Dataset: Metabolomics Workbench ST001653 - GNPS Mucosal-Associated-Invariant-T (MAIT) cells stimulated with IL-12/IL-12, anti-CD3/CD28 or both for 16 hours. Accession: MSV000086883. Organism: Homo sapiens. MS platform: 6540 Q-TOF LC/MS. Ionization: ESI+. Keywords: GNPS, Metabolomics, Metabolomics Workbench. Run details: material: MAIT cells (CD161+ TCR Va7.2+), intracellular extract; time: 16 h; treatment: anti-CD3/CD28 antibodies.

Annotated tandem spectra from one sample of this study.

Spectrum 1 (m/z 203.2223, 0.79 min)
70.065	2.2 = C4H8N+
72.081	14.5 = C4H10N+
84.080	45.5 = C5H10N+
112.112	100.0
113.115	15.7
116.068	2.5
116.993	2.9
129.139	22.7 = C7H17N2+ (*CCCCNCCCN)
Which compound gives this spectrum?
C10H26N4, seen as [M+H]+. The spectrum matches Spermine, NCCCNCCCCNCCCN (MSI level 2).

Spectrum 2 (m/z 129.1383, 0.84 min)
60.936	6.9
60.987	4.9
69.935	7.4
69.980	4.5
70.064	17.7
71.928	35.6
72.080	14.2 = C4H10N+ loss of C3H7N
72.937	18.9
84.081	100.0 = C5H10N+ loss of C2H7N
85.081	10.1
88.981	24.4
89.938	15.4
100.931	5.3
112.112	25.9 = C7H14N+ loss of NH3
113.114	7.2
113.962	4.5
129.137	6.7 = C7H17N2+ (precursor)
Identity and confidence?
Ion formula C7H17N2+; adduct and structure open. May be an in-source fragment.

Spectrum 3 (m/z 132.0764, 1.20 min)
72.081	8.2
72.882	6.1
86.058	43.1
86.083	5.0
90.055	100.0 = C3H8NO2+ loss of CH2N2
Best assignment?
Ion C4H10N3O2+, likely [M+H]+ of C4H9N3O2; structure open.
Ranked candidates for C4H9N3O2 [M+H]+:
- Creatine, CN(CC(=O)O)C(=N)N, p=0.49
- something else, p=0.51

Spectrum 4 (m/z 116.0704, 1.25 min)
70.043	8.1
70.065	100.0 = C4H8N+ loss of CH2O2
70.101	2.8
79.059	4.2
116.070	19.0 = C5H10NO2+ (precursor)
Which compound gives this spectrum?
Ion C5H10NO2+, likely [M+H]+ of C5H9NO2; structure open.
Ranked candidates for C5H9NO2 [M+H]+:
- Proline, O=C(O)C1CCCN1, p=0.37
- Allylglycine, C=CCC(N)C(=O)O, p=0.03
- something else, p=0.60

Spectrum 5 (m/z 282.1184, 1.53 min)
76.106	4.9
107.033	11.5 = C3H7O4+
107.054	3.3
119.033	55.2 = C4H7O4+
119.062	3.9
121.049	18.8
133.051	19.2 = C6H5N4+
150.076	100.0 = C6H8N5+
150.137	3.8
150.170	3.5
209.106	2.6
Which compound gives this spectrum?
Ion formula C11H16N5O4+; adduct and structure open. Class: Purine nucleosides.

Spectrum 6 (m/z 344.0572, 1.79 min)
106.139	14.0
152.031	100.0 = C5H7NNaO3+
152.094	5.0
152.147	2.0
170.044	70.7 = C7H8NO4+
215.009	81.2
215.074	4.2
215.141	7.6
284.036	34.7 = C9H11NNaO8+ loss of C2H4O2
344.052	49.2
Identity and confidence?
Ion C11H15NNaO10+, likely [M+Na]+ of C11H15NO10; structure open.
Ranked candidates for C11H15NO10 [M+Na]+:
- O=C(O)CCC(NC(=O)CC(O)(CC(=O)O)C(=O)O)C(=O)O, p=0.16
- O=C(O)CCC(NC(=O)C(O)(CC(=O)O)CC(=O)O)C(=O)O, p=0.05
- NC(CCC(=O)OC(CC(=O)O)(CC(=O)O)C(=O)O)C(=O)O, p=0.05
- NC(CCC(=O)O)C(=O)OC(CC(=O)O)(CC(=O)O)C(=O)O, p=0.04
- something else, p=0.70

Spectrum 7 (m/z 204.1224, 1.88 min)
60.081	31.5 = C3H10N+
72.078	4.6
80.947	24.9
85.028	100.0 = C4H5O2+
85.067	4.8
86.032	4.3
129.078	4.9
134.073	2.3
145.048	3.5
204.121	5.6 = C9H18NO4+ (precursor)
Best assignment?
Ion formula C9H18NO4+; adduct and structure open.

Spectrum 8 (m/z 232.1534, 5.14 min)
60.081	5.0 = C3H10N+
82.061	2.3
84.923	4.1
85.028	100.0 = C4H5O2+
85.068	2.8
89.060	8.7 = C4H9O2+
100.111	6.1 = C6H14N+
113.964	10.0
130.977	4.0
132.903	7.2
144.099	3.7
150.915	10.0
152.903	12.4
154.942	3.0
159.013	4.0
171.080	2.0
189.043	8.6
198.927	6.7
220.864	2.0
225.862	9.3
Annotation?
Ion formula C11H22NO4+; adduct and structure open.

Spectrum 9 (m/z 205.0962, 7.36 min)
74.022	12.2
76.076	3.5
85.064	6.6
99.943	6.0
102.943	12.9
115.054	13.3 = C9H7+ loss of C2H6N2O2
118.064	26.3 = C8H8N+ (*c1c[nH]c2ccccc12)
118.099	2.2
119.069	9.5
130.064	7.5 = C9H8N+ indolylmethyl (quinolinium)
130.890	4.5
132.079	14.5
142.063	11.2
144.081	34.9 = C10H10N+ loss of CH3NO2
146.059	100.0 = C9H8NO+ loss of C2H5NO
146.107	2.7
159.088	11.6
160.908	5.7
170.058	5.8
188.068	23.5
What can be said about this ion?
[M+H]+ of Tryptophan (C11H12N2O2); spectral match. NC(Cc1c[nH]c2ccccc12)C(=O)O

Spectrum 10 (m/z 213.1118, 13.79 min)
67.055	29.9 = C5H7+
69.069	37.4 = C5H9+
70.065	9.6
77.038	6.0 = C6H5+
79.055	42.4 = C6H7+
79.106	2.6
83.084	9.1
84.960	15.1
93.070	35.4 = C7H9+
93.096	2.7
94.965	5.3
95.048	9.3 = C6H7O+
95.087	6.5
96.957	16.0
99.043	13.4 = C5H7O2+
107.084	100.0 = C8H11+
107.130	2.9
108.087	8.9
109.062	8.8
109.101	41.1 = C8H13+
120.155	2.7
121.101	24.5 = C9H13+ loss of C2H4O4
123.080	30.7 = C8H11O+ loss of C3H6O3
125.971	3.4
140.955	6.9
149.095	4.7 = C10H13O+ loss of CH2O2 + H2O
162.063	17.2
178.152	4.0
Identity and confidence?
Ion formula C11H17O4+; adduct and structure open.

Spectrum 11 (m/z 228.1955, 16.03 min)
60.079	6.7
65.036	14.1
67.055	38.9 = C5H7+
69.070	65.8 = C5H9+
71.085	24.9 = C5H11+
81.070	100.0 = C6H9+
82.037	26.5
82.066	2.5
83.013	9.4 = C4H3O2+
83.085	35.4 = C6H11+
84.089	14.6
91.051	19.6
93.071	10.6
95.085	96.6 = C7H11+
95.113	12.9
96.088	38.9
96.114	2.3
97.061	12.0
97.100	43.1 = C7H13+
97.934	3.8
99.079	22.4
107.084	4.3 = C8H11+
133.101	16.3 = C10H13+ loss of C3H13NO2
137.881	7.8
167.101	5.6
183.025	13.7
193.153	7.3
Best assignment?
Ion formula C13H26NO2+; adduct and structure open.

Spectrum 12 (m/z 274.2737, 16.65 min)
70.064	10.5 = C4H8N+
71.049	6.0 = C4H7O+
71.086	7.6 = C5H11+
88.076	5.6 = C4H10NO+
100.917	0.7
106.085	13.0 = C4H12NO2+
106.125	0.7
119.086	1.5
123.077	3.7
165.068	3.6
171.852	0.6
176.898	5.5
192.903	3.4
208.171	0.6
213.241	1.8
244.894	1.3
245.114	5.4
256.261	3.2 = C16H34NO+ loss of H2O
258.272	3.2
260.910	0.6
274.273	100.0 = C16H36NO2+ (precursor)
Annotation?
Ion C16H36NO2+, likely [M+H]+ of C16H35NO2; structure open.
Ranked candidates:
- Lauryldiethanolamine, CCCCCCCCCCCCN(CCO)CCO as [M+H]+, p=0.43
- Palmitic acid, CCCCCCCCCCCCCCCC(=O)O as [M+NH4]+, p=0.14
- Methyl pentadecanoate, CCCCCCCCCCCCCCC(=O)OC as [M+NH4]+, p=0.05
- something else, p=0.38
